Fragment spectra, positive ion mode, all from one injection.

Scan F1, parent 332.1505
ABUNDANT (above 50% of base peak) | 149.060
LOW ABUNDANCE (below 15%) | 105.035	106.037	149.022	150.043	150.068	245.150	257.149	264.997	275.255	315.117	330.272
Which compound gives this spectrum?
C18H18O5, seen as [M+NH4]+; assigned to Diethylene glycol dibenzoate, O=C(OCCOCCOC(=O)c1ccccc1)c1ccccc1. Class: Benzene and substituted derivatives. RT = 2.6 min.
Candidates for C18H18O5 [M+NH4]+, with the chance of each: 0.95 Diethylene glycol dibenzoate, O=C(OCCOCCOC(=O)c1ccccc1)c1ccccc1 | 0.05 other
Peak formulas, by exact mass: 105.035 C7H5O+ benzoyl | 149.022 C8H5O3+ | 149.060 C9H9O2+

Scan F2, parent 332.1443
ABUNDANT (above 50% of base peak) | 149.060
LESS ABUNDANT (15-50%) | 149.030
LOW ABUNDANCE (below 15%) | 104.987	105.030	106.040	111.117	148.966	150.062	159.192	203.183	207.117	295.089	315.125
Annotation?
C18H18O5, seen as [M+NH4]+; assigned to Diethylene glycol dibenzoate, O=C(OCCOCCOC(=O)c1ccccc1)c1ccccc1. Class: Benzene and substituted derivatives. RT = 3.1 min.
Candidates for C18H18O5 [M+NH4]+, with the chance of each: 0.94 Diethylene glycol dibenzoate, O=C(OCCOCCOC(=O)c1ccccc1)c1ccccc1 | 0.06 other
Peak formulas, by exact mass: 149.060 C9H9O2+ | 315.125 C18H19O5+

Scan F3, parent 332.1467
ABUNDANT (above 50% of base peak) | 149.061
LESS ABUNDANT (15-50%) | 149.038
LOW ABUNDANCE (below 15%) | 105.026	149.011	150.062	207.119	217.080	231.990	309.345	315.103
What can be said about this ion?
The ion is C18H22NO5+. RT = 4.3 min.
Candidates for C18H18O5 [M+NH4]+, with the chance of each: 0.30 Diethylene glycol dibenzoate, O=C(OCCOCCOC(=O)c1ccccc1)c1ccccc1 | 0.70 other
Peak formulas, by exact mass: 149.061 C9H9O2+ | 207.119 C16H15+

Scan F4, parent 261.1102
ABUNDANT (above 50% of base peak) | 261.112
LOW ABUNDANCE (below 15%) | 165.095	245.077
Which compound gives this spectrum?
Ion C13H18NaO4+, likely [M+Na]+ of C13H18O4; structure open. Class: Benzene and substituted derivatives. Another ion of the same compound would help confirm this. RT = 7.1 min.
Peak formulas, by exact mass: 245.077 C12H14NaO4+ | 261.112 C13H18NaO4+ (precursor)

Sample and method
MS platform: maXis
Sample metadata: run type: blank; method: reverse phase C18, positive ESI, maXis II
Study: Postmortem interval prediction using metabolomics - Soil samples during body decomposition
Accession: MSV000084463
